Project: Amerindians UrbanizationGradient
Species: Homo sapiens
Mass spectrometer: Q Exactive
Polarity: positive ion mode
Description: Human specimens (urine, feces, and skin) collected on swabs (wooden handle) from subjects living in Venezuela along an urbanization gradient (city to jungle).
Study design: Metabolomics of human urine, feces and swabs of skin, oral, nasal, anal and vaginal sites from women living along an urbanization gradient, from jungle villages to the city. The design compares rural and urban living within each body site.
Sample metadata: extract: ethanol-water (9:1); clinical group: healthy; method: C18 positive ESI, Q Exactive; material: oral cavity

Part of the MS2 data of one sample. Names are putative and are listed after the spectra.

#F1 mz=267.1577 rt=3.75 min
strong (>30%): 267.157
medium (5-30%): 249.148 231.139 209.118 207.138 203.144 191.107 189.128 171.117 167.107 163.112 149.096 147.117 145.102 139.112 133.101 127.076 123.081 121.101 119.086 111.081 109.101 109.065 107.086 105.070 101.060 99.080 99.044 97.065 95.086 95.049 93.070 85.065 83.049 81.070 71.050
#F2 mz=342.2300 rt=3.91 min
strong (>30%): 267.159 [C15H23O4+] 209.118 [C12H17O3+]
medium (5-30%): 325.202 [C18H29O5+] 307.189 [C18H27O4+] 289.180 [C18H25O3+] 249.149 [C15H21O3+] 221.118 195.102 [C11H15O3+] 181.123 [C11H17O2+] 167.107 [C10H15O2+] 155.107 [C9H15O2+] 153.091 [C9H13O2+] 149.096 [C10H13O+] 141.091 [C8H13O2+] 139.112 [C9H15O+] 137.096 [C9H13O+] 135.081 [C9H11O+] 133.101 [C10H13+] 127.112 [C8H15O+] 125.096 [C8H13O+] 123.081 [C8H11O+] 121.101 119.086 [C9H11+] 111.081 [C7H11O+] 109.101 [C8H13+] 109.065 [C7H9O+] 107.086 [C8H11+] 99.081 [C6H11O+] 99.044 [C5H7O2+] 97.065 [C6H9O+] 95.086 [C7H11+] 95.049 [C6H7O+] 93.070 [C7H9+] 81.070 [C6H9+] 71.049 [C4H7O+] 59.050 [C3H7O+]
#F3 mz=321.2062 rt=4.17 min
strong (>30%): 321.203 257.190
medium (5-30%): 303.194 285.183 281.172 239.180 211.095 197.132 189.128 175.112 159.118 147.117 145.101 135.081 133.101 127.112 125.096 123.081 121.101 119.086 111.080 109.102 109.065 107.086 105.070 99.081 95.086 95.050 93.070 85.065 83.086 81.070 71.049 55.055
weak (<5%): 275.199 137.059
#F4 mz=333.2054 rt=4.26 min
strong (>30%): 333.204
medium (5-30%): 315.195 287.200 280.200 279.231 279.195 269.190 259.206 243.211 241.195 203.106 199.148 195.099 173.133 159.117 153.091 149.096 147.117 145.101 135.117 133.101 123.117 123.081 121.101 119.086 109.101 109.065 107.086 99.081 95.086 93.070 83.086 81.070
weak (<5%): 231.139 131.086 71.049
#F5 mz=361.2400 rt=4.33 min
strong (>30%): 361.236 [precursor] 155.107 [C9H15O2+] 151.112 [C10H15O+] 149.096 [C10H13O+] 147.117 [C11H15+] 145.101 [C11H13+] 135.117 [C10H15+] 133.101 [C10H13+] 127.112 [C8H15O+] 127.075 [C7H11O2+] 125.096 [C8H13O+] 123.081 [C8H11O+] 121.101 119.086 [C9H11+] 111.080 [C7H11O+] 109.101 [C8H13+] 109.065 [C7H9O+] 107.086 [C8H11+] 101.060 [C5H9O2+] 99.080 [C6H11O+] 99.044 [C5H7O2+] 95.086 [C7H11+] 95.049 [C6H7O+] 93.070 [C7H9+] 83.049 [C5H7O+] 81.070 [C6H9+] 71.050 [C4H7O+] 69.070 [C5H9+] 59.050 [C3H7O+] 55.055 [C4H7+]
medium (5-30%): 209.117 [C12H17O3+] 173.133 [C13H17+] 149.132 [C11H17+] 97.065 [C6H9O+] 85.065 [C5H9O+] 67.055 [C5H7+]
#F6 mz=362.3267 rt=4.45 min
strong (>30%): 362.327 [precursor] 256.263 [C16H34NO+]
medium (5-30%): 344.316 [C20H42NO3+] 102.091 [C5H12NO+] 88.076 [C4H10NO+]
weak (<5%): 257.267 71.086 70.065 [C4H8N+] 57.070
#F7 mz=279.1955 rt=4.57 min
strong (>30%): 279.195 [precursor] 261.185 [C17H25O2+] 195.102 165.091 [C10H13O2+] 149.133 [C11H17+] 135.117 [C10H15+] 127.112 125.060 [C7H9O2+] 121.101 111.117 109.101 [C8H13+] 107.086 [C8H11+] 95.086 [C7H11+] 93.070 [C7H9+] 81.070 [C6H9+] 69.070 [C5H9+] 67.055 [C5H7+] 57.070 [C4H9+]
medium (5-30%): 183.102 163.112 [C11H15O+] 159.117 [C12H15+] 151.112 [C10H15O+] 149.024 145.101 [C11H13+] 139.112 137.096 [C9H13O+] 133.101 [C10H13+] 123.117 [C9H15+] 123.080 [C8H11O+] 119.086 [C9H11+] 105.070 [C8H9+] 99.080 97.065 [C6H9O+] 83.086 [C6H11+] 71.086 [C5H11+] 55.055 [C4H7+]
#F8 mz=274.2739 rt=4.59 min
strong (>30%): 274.274 [precursor] 212.238 [C14H30N+]
medium (5-30%): 213.241 109.101 [C8H13+] 95.086 [C7H11+] 81.070 [C6H9+]
weak (<5%): 255.251 211.206 [C14H27O+] 203.179 199.148 173.133 159.117 149.096 147.117 145.101 135.081 133.101 131.086 125.096 123.117 121.102 119.086 109.065 107.086 [C8H11+] 105.070 99.080 97.101 93.070 [C7H9+] 83.086 71.086 [C5H11+] 71.050 69.070 [C5H9+] 67.055 58.066 57.070 [C4H9+] 55.055
#F9 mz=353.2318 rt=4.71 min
strong (>30%): 353.230 [precursor] 271.206 [C19H27O+] 211.095 202.168 201.164 [C15H21+] 193.123 [C12H17O2+] 175.112 [C12H15O+] 147.117 [C11H15+] 133.101 [C10H13+] 125.096 [C8H13O+] 121.101 119.086 [C9H11+] 109.101 [C8H13+] 107.086 [C8H11+] 105.070 [C8H9+] 99.044 [C5H7O2+] 95.086 [C7H11+] 93.070 [C7H9+] 89.060 81.070 [C6H9+] 79.054 [C6H7+] 55.055 [C4H7+]
medium (5-30%): 335.221 [C20H31O4+] 317.211 [C20H29O3+] 157.101 [C12H13+] 151.112 [C10H15O+] 145.101 [C11H13+] 131.086 [C10H11+] 123.080 [C8H11O+] 111.081 [C7H11O+] 109.065 [C7H9O+] 99.080 [C6H11O+] 71.086 [C5H11+] 71.050 [C4H7O+] 69.070 [C5H9+] 67.055 [C5H7+]
#F10 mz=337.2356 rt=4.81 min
strong (>30%): 337.235 [precursor]
medium (5-30%): 319.226 [C20H31O3+] 301.216 175.149 151.112 [C10H15O+] 137.060 133.101 [C10H13+] 121.101 119.086 [C9H11+] 109.102 [C8H13+] 109.065 [C7H9O+] 107.086 [C8H11+] 105.070 [C8H9+] 99.080 [C6H11O+] 99.044 [C5H7O2+] 95.086 [C7H11+] 93.070 [C7H9+] 81.070 [C6H9+] 69.070 [C5H9+] 67.055 [C5H7+]
weak (<5%): 321.169 303.158 301.180 167.107 [C10H15O2+] 165.091 [C10H13O2+] 159.117 [C12H15+] 147.117 [C11H15+] 135.117 [C10H15+] 125.096 [C8H13O+] 123.081 [C8H11O+] 111.081 [C7H11O+] 85.065 [C5H9O+] 83.049 [C5H7O+] 79.055 [C6H7+] 71.086 55.055 [C4H7+]
#F11 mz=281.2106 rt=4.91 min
strong (>30%): 281.211 [precursor] 263.201 [C17H27O2+] 151.112 [C10H15O+] 71.086 [C5H11+]
medium (5-30%): 264.204 165.128 149.096 [C10H13O+] 147.117 [C11H15+] 137.096 [C9H13O+] 135.117 [C10H15+] 135.081 [C9H11O+] 133.101 [C10H13+] 125.096 [C8H13O+] 121.101 119.086 [C9H11+] 109.101 [C8H13+] 107.086 [C8H11+] 105.070 [C8H9+] 99.081 97.101 [C7H13+] 95.086 [C7H11+] 95.049 [C6H7O+] 93.070 [C7H9+] 91.054 [C7H7+] 83.086 [C6H11+] 81.070 [C6H9+] 81.034 79.054 [C6H7+] 69.070 [C5H9+] 67.055 [C5H7+] 55.055 [C4H7+]
weak (<5%): 245.190 [C17H25O+] 161.133 [C12H17+] 83.049 [C5H7O+] 69.034 57.070 [C4H9+]
#F12 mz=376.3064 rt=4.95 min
strong (>30%): 376.306 [precursor] 118.050 [C4H8NO3+] 72.045 [C3H6NO+]
medium (5-30%): 358.296 [C20H40NO4+] 340.286 [C20H38NO3+] 310.274 [C19H36NO2+] 282.279 [C18H36NO+] 135.117 [C10H15+] 125.096 [C8H13O+] 121.101 119.086 [C9H11+] 109.101 [C8H13+] 109.065 [C7H9O+] 107.086 [C8H11+] 99.044 [C5H7O2+] 95.086 [C7H11+] 93.070 [C7H9+] 88.039 [C3H6NO2+] 83.086 [C6H11+] 81.070 [C6H9+] 76.040 [C2H6NO2+] 74.060 [C3H8NO+] 69.070 [C5H9+]
weak (<5%): 312.289 [C19H38NO2+] 149.097 [C10H13O+] 145.101 [C11H13+] 135.081 [C9H11O+] 123.117 123.080 [C8H11O+] 102.055 [C4H8NO2+] 99.081 [C6H11O+] 85.065 [C5H9O+] 83.049 71.086 [C5H11+] 67.055 [C5H7+] 55.055
#F13 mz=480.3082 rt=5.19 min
strong (>30%): 339.290 [C21H39O3+]
medium (5-30%): 340.293 197.190 [C13H25O+] 184.074 [C5H15NO4P+] 135.117 [C10H15+] 125.096 [C8H13O+] 125.000 [C2H6O4P+] 123.117 [C9H15+] 121.101 109.101 [C8H13+] 107.086 [C8H11+] 104.107 [C5H14NO+] 97.101 [C7H13+] 95.086 [C7H11+] 93.070 [C7H9+] 89.060 [C4H9O2+] 86.097 [C5H12N+] 83.086 [C6H11+] 81.070 [C6H9+] 71.086 [C5H11+] 69.070 [C5H9+] 67.055 [C5H7+] 62.061 [C2H8NO+] 57.070 [C4H9+] 55.055 [C4H7+]
weak (<5%): 308.295 183.175 [C12H23O+] 181.026 149.133 [C11H17+] 111.117 [C8H15+] 111.081 99.081 [C6H11O+] 99.044 85.101 [C6H13+] 79.054 57.034 [C3H5O+]
#F14 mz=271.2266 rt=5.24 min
strong (>30%): 271.228 [precursor] 235.206 [C16H27O+] 217.195 [C16H25+] 133.101 [C10H13+] 127.112 [C8H15O+] 123.117 [C9H15+] 121.101 113.096 [C7H13O+] 111.117 [C8H15+] 109.101 [C8H13+] 99.081 97.101 [C7H13+] 95.086 [C7H11+] 85.101 [C6H13+] 83.086 [C6H11+] 81.070 [C6H9+] 71.086 [C5H11+] 69.070 [C5H9+] 67.055 [C5H7+] 57.070 [C4H9+]
medium (5-30%): 253.217 225.221 [C15H29O+] 207.211 161.133 151.148 147.117 [C11H15+] 139.112 137.133 135.117 119.086 [C9H11+] 111.081 107.086 93.070 85.065 79.054 55.055 [C4H7+]
#F15 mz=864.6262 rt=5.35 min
strong (>30%): 133.086 [C6H13O3+] 89.060 [C4H9O2+]
medium (5-30%): 177.112 [C8H17O4+] 87.044 [C4H7O2+]
weak (<5%): 447.348 221.139 175.097 131.070 [C6H11O3+] 117.091 107.070 73.065 57.070
#F16 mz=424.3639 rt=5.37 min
strong (>30%): 133.086 89.060 85.101 [C6H13+] 83.086 [C6H11+] 71.086 [C5H11+] 57.070 [C4H9+]
medium (5-30%): 407.337 [C22H47O6+] 263.237 239.149 [C10H23O6+] 191.128 [C9H19O4+] 177.112 147.102 [C7H15O3+] 143.070 [C7H11O3+] 141.164 [C10H21+] 125.060 [C7H9O2+] 121.101 109.101 [C8H13+] 103.076 [C5H11O2+] 99.117 [C7H15+] 97.101 [C7H13+] 97.065 [C6H9O+] 95.086 [C7H11+] 87.081 [C5H11O+] 87.044 [C4H7O2+] 81.070 [C6H9+] 73.029 [C3H5O2+] 69.070 [C5H9+] 67.055 [C5H7+] 59.050 [C3H7O+]
weak (<5%): 243.232 209.139 [C9H21O5+] 131.107 [C7H15O2+] 123.117 [C9H15+] 107.086 [C8H11+] 73.065 [C4H9O+] 55.055 [C4H7+]
#F17 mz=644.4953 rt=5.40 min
strong (>30%): 133.086 [C6H13O3+] 89.060 [C4H9O2+]
medium (5-30%): 459.281 [C20H43O11+] 177.112 [C8H17O4+] 87.044 [C4H7O2+]
weak (<5%): 221.139 131.070
#F18 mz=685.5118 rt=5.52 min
strong (>30%): 133.086 [C6H13O3+] 89.060 [C4H9O2+]
medium (5-30%): 177.112 [C8H17O4+] 87.044 [C4H7O2+] 85.101 [C6H13+] 71.086 [C5H11+] 57.070 [C4H9+]
weak (<5%): 447.347 131.070 107.070 97.101 73.065

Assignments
F1 (267.1577): Not annotated.
F2 (342.2300): Likely formula C18H28O5 ([M+NH4]+, ion C18H32NO5+).
F3 (321.2062): Not annotated.
F4 (333.2054): Unassigned.
F5 (361.2400): Ion formula C22H33O4+; adduct and structure open.
F6 (362.3267): Likely formula C20H43NO4 ([M+H]+, ion C20H44NO4+).
Ranked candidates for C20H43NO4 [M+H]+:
  CCCCCCCCCCCCN(CCO)CCOCCOCCO (in silico): 0.15
  CCCCCCCCCCCCN(CCOCCO)CCOCCO: 0.06
  none of these: 0.79
F7 (279.1955): Level 3: related to FA 18:4, with +O -CH2 (+1.9793 Da). 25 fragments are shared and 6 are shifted. Ion C17H27O3+, neutral C17H26O3. The scaffold is a hypothesis.
F8 (274.2739): Ion formula C16H36NO2+; adduct and structure open.
F9 (353.2318): Likely formula C20H32O5 ([M+H]+, ion C20H33O5+).
F10 (337.2356): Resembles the [M+H-H2O]+ spectrum of FA 18:3;O2 (m/z 293.2111); the precursor differs by +C2H4O. 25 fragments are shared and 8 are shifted. That gives C20H33O4+. Treat the relationship as a lead only.
F11 (281.2106): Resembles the [M+H-2H2O]+ spectrum of FA 18:2;O3 (m/z 293.2111); the precursor differs by -C. 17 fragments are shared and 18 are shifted. Ion formula C17H29O3+. The scaffold is a hypothesis.
F12 (376.3064): Ion formula C20H42NO5+; adduct and structure open.
F13 (480.3082): Ion formula C23H47NO7P+; adduct and structure open. Class: Glycerophospholipids.
F14 (271.2266): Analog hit: 9,10-Dihydroxystearic acid | CCCCCCCCC(O)C(O)CCCCCCCC(=O)O | [M+H-H2O]+ | delta -28.0313 | -C2H4. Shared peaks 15, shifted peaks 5. Ion formula C16H31O3+. The link is tentative.
F15 (864.6262): Likely formula C42H86O16 ([M+NH4]+, ion C42H90NO16+). Class: Organooxygen compounds.
Ranked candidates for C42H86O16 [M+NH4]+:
  CCCCCCCCCCCCOCCOCCOCCOCCOCCOCCOCCOCCOCCOCCOCCOCCOCCOCCOCCO: 0.30
  none of these: 0.70
F16 (424.3639): Likely formula C22H46O6 ([M+NH4]+, ion C22H50NO6+). Class: Organooxygen compounds.
F17 (644.4953): Likely formula C32H66O11 ([M+NH4]+, ion C32H70NO11+). Class: Organooxygen compounds.
Ranked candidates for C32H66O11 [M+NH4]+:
  CCCCCCCCCCCCOCCOCCOCCOCCOCCOCCOCCOCCOCCOCCO: 0.37
  CC(C)CC(C)CC(CC(C)C)OCCOCCOCCOCCOCCOCCOCCOCCOCCOCCO: 0.06
  CCCCCCCCCCC(C)OCCOCCOCCOCCOCCOCCOCCOCCOCCOCCO (in silico): 0.04
  none of these: 0.53
F18 (685.5118): Ion formula C35H73O12+; adduct and structure open. Class: Organooxygen compounds.
